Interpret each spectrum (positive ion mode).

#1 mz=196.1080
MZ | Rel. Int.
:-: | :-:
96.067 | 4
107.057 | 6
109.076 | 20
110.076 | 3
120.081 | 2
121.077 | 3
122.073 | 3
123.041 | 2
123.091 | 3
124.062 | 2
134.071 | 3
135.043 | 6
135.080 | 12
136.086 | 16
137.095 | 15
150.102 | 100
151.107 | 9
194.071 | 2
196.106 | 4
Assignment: Ion C9H14N3O2+, likely [M+H]+ of C9H13N3O2; structure open. Class: Carboxylic acids and derivatives. It comes off at 52 s.
Fragment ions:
- 109.076: C6H9N2+ (loss of C3H5NO2)
- 135.043: C8H7O2+ (loss of CH7N3)
- 136.086: C7H10N3+ (loss of C2H4O2)
- 137.095: C7H11N3+•
- 150.102: C8H12N3+ (loss of CH2O2)
- 196.106: precursor

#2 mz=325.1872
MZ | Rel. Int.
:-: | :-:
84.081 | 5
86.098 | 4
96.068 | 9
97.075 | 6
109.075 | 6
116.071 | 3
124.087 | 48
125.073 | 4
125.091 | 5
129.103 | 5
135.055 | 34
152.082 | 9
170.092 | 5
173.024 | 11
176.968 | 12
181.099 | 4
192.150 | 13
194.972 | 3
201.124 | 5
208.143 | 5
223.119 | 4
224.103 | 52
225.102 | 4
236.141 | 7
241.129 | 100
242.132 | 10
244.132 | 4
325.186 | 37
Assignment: Ion C15H25N4O4+, likely [M+H]+ of C15H24N4O4; structure open. It comes off at 47 s.
Fragment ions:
- 84.081: C5H10N+
- 109.075: C6H9N2+
- 124.087: C6H10N3+
- 129.103: C6H13N2O+
- 135.055: C7H7N2O+
- 152.082: C7H10N3O+
- 170.092: C7H12N3O2+
- 192.150: C11H18N3+
- 201.124: C9H17N2O3+
- 224.103: C10H14N3O3+
- 241.129: C10H17N4O3+ (loss of C5H8O)
- 325.186: precursor

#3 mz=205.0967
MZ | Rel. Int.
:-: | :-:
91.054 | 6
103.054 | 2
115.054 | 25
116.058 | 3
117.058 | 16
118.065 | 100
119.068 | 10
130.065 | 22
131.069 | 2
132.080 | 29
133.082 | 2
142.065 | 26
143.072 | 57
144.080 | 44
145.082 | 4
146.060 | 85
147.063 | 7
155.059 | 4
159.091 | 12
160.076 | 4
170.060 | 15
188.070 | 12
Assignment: [M+H]+, C11H12N2O2, NC(Cc1c[nH]c2ccccc12)C(=O)O, Tryptophan [level 2]. Belongs to Organoheterocyclic compounds > Indoles and derivatives. It comes off at 56 s.
Fragment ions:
- 91.054: C7H7+
- 115.054: C9H7+ (loss of C2H6N2O2)
- 118.065: C8H8N+ (*c1c[nH]c2ccccc12)
- 130.065: C9H8N+ indolylmethyl (quinolinium)
- 132.080: C9H10N+ (*Cc1c[nH]c2ccccc12)
- 142.065: C10H8N+ (loss of CH5NO2)
- 143.072: C10H9N+•
- 144.080: C10H10N+ (loss of CH3NO2)
- 146.060: C9H8NO+ (loss of C2H5NO)
- 159.091: C10H11N2+ tryptophan immonium
- 170.060: C11H8NO+ (loss of H2O + NH3)
- 188.070: C11H10NO2+ (loss of NH3)

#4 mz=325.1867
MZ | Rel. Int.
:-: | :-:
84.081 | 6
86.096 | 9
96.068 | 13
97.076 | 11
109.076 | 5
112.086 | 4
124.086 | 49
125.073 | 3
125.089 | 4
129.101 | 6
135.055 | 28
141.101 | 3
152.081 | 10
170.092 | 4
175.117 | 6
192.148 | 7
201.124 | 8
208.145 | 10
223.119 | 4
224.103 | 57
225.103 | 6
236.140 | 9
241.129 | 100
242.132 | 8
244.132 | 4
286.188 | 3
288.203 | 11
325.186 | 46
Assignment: Ion C15H25N4O4+, likely [M+H]+ of C15H24N4O4; structure open. It comes off at 50 s.
Fragment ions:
- 84.081: C5H10N+
- 86.096: C5H12N+
- 97.076: C5H9N2+
- 109.076: C6H9N2+
- 124.086: C6H10N3+
- 129.101: C6H13N2O+
- 135.055: C7H7N2O+
- 152.081: C7H10N3O+
- 170.092: C7H12N3O2+
- 192.148: C11H18N3+
- 201.124: C9H17N2O3+
- 208.145: C11H18N3O+
- 223.119: C10H15N4O2+
- 224.103: C10H14N3O3+
- 225.103: C14H13N2O+
- 236.140: C12H18N3O2+ (loss of C3H7NO2)
- 241.129: C10H17N4O3+ (loss of C5H8O)
- 325.186: precursor

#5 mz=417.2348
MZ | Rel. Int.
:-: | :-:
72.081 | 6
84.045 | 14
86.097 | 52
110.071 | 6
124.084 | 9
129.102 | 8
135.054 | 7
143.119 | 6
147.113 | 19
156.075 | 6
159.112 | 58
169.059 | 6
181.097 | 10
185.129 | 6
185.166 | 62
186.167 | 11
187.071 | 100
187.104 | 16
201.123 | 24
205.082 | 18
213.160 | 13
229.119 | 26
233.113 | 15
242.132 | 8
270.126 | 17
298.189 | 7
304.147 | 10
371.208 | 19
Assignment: Ion C18H33N4O7+, likely [M+H]+ of C18H32N4O7; structure open. It comes off at 36 s.
Fragment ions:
- 72.081: C4H10N+
- 86.097: C5H12N+
- 110.071: C5H8N3+
- 129.102: C6H13N2O+
- 135.054: C7H7N2O+
- 147.113: C6H15N2O2+
- 159.112: C7H15N2O2+
- 181.097: C9H13N2O2+
- 185.129: C9H17N2O2+
- 187.071: C7H11N2O4+
- 201.123: C9H17N2O3+
- 205.082: C7H13N2O5+
- 213.160: C11H21N2O2+
- 229.119: C10H17N2O4+
- 233.113: C9H17N2O5+

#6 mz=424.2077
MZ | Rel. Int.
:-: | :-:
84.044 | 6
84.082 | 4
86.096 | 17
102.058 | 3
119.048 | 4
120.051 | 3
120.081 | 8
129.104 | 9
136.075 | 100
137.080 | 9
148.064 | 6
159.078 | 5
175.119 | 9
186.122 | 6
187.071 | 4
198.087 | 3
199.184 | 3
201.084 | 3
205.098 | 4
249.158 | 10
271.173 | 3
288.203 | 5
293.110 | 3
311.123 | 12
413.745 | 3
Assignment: Ion C20H30N3O7+, likely [M+H]+ of C20H29N3O7; structure open. Class: Polypeptides. It comes off at 64 s.
Fragment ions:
- 84.044: C4H6NO+
- 84.082: C5H10N+
- 86.096: C5H12N+
- 119.048: C8H7O+
- 120.081: C8H10N+
- 136.075: C8H10NO+
- 249.158: C14H21N2O2+
- 311.123: C14H19N2O6+
Possible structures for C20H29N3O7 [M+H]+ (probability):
- Tyr-Leu-Glu, CC(C)CC(NC(=O)C(N)Cc1ccc(O)cc1)C(=O)NC(CCC(=O)O)C(=O)O (0.49)
- Tyr-Ile-Glu, CCC(C)C(NC(=O)C(N)Cc1ccc(O)cc1)C(=O)NC(CCC(=O)O)C(=O)O (0.05)
- Tyr-Glu-Leu, CC(C)CC(NC(=O)C(CCC(=O)O)NC(=O)C(N)Cc1ccc(O)cc1)C(=O)O (0.03)
- none of these (0.43)

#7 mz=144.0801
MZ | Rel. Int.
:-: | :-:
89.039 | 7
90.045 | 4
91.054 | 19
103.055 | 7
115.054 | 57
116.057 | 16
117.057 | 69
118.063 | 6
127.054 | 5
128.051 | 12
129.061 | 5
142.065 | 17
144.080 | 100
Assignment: Ion formula C10H10N+; adduct and structure open. Class: Indoles and derivatives. It comes off at 68 s.
Fragment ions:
- 89.039: C7H5+ (loss of C3H5N)
- 91.054: C7H7+ (loss of C3H3N)
- 103.055: C8H7+ (loss of C2H3N)
- 115.054: C9H7+ (loss of CH3N)
- 117.057: C8H7N+•
- 127.054: C10H7+ (loss of NH3)
- 144.080: precursor

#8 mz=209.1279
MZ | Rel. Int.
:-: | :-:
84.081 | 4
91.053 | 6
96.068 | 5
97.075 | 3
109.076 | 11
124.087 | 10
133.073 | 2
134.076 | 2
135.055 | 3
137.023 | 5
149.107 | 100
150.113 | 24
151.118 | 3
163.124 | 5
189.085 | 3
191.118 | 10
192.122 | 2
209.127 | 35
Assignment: Ion formula C11H17N2O2+; adduct and structure open. It comes off at 36 s.
Fragment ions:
- 91.053: C7H7+
- 109.076: C6H9N2+
- 149.107: C9H13N2+ (loss of C2H4O2)
- 163.124: C10H15N2+ (loss of CH2O2)
- 191.118: C11H15N2O+ (loss of H2O)
- 209.127: precursor

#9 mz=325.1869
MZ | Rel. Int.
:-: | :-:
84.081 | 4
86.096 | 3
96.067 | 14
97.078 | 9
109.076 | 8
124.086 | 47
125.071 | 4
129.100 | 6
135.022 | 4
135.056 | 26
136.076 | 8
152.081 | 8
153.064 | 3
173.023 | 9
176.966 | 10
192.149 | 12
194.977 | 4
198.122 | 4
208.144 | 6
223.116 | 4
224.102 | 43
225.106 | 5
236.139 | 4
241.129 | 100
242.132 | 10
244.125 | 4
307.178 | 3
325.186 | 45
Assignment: Ion C15H25N4O4+, likely [M+H]+ of C15H24N4O4; structure open. It comes off at 45 s.
Fragment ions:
- 84.081: C5H10N+
- 109.076: C6H9N2+
- 124.086: C6H10N3+
- 135.056: C7H7N2O+
- 136.076: C8H10NO+
- 152.081: C7H10N3O+
- 192.149: C11H18N3+
- 208.144: C11H18N3O+
- 224.102: C10H14N3O3+
- 236.139: C12H18N3O2+ (loss of C3H7NO2)
- 241.129: C10H17N4O3+ (loss of C5H8O)
- 325.186: precursor

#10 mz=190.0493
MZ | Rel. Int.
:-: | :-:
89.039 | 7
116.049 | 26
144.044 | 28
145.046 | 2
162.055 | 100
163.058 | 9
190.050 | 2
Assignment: [M+H]+, C10H7NO3, O=c1cc(C(=O)O)[nH]c2ccccc12, Kynurenic acid [level 2] Could also be 1-oxo-1,2-dihydroisoquinoline-3-carboxylic acid (O=C(O)c1cc2ccccc2c(=O)[nH]1). (Organoheterocyclic compounds / Quinolines and derivatives). It comes off at 71 s.
Fragment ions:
- 89.039: C7H5+
- 116.049: C8H6N+ (loss of C2H2O3)
- 144.044: C9H6NO+ (loss of CH2O2)
- 162.055: C9H8NO2+ (loss of CO)
- 190.050: precursor

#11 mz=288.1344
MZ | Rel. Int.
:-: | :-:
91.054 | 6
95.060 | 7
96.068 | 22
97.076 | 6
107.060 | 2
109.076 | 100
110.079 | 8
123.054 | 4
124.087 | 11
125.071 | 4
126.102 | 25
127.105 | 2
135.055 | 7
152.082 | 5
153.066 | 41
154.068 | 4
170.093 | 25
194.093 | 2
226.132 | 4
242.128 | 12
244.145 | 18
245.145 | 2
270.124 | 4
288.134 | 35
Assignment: Ion formula C15H18N3O3+; adduct and structure open. Class: Carboxylic acids and derivatives. It comes off at 46 s.
Fragment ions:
- 91.054: C7H7+
- 95.060: C5H7N2+
- 97.076: C5H9N2+
- 109.076: C6H9N2+
- 124.087: C6H10N3+
- 126.102: C6H12N3+
- 135.055: C7H7N2O+
- 152.082: C7H10N3O+
- 153.066: C7H9N2O2+
- 170.093: C7H12N3O2+
- 226.132: C14H16N3+ (loss of CH2O3)
- 242.128: C14H16N3O+ (loss of CH2O2)
- 244.145: C14H18N3O+ (loss of CO2)
- 288.134: precursor

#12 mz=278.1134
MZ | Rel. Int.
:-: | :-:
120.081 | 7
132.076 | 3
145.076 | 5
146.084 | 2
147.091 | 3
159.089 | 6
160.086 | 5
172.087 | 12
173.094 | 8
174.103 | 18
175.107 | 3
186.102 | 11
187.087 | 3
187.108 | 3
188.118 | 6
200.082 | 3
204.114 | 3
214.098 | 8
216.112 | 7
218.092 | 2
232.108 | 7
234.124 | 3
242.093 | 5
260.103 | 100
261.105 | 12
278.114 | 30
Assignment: Ion C13H16N3O4+, likely [M+H]+ of C13H15N3O4; structure open. It comes off at 59 s.
Fragment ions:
- 120.081: C8H10N+
- 145.076: C9H9N2+
- 160.086: C9H10N3+
- 172.087: C10H10N3+
- 174.103: C10H12N3+
- 186.102: C11H12N3+ (loss of C2H4O4)
- 188.118: C11H14N3+ (loss of C2H2O4)
- 214.098: C12H12N3O+ (loss of CH2O2 + H2O)
- 216.112: C12H14N3O+ (loss of CH2O3)
- 232.108: C12H14N3O2+ (loss of CH2O2)
- 242.093: C13H12N3O2+ (loss of 2 H2O)
- 260.103: C13H14N3O3+ (loss of H2O)
- 278.114: precursor

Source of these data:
Source given for the study: food metagenome
Instrument: maXis
Preparation in this study: Ethanol-water (19:1) extraction using FoodOmics protocol; sulfadimethoxine internal standard; C18 reverse-phase UHPLC; Bruker maXis Impact HD, ESI positive, MS and MS/MS.
Sample metadata: method: C18 RP-UHPLC, positive ESI, maXis Impact; strain: Empire brand, raised without antibiotics; material: ground meat; extract: ethanol-water (19:1)
Data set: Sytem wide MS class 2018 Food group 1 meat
Keywords: meat, food, GFOP
Repository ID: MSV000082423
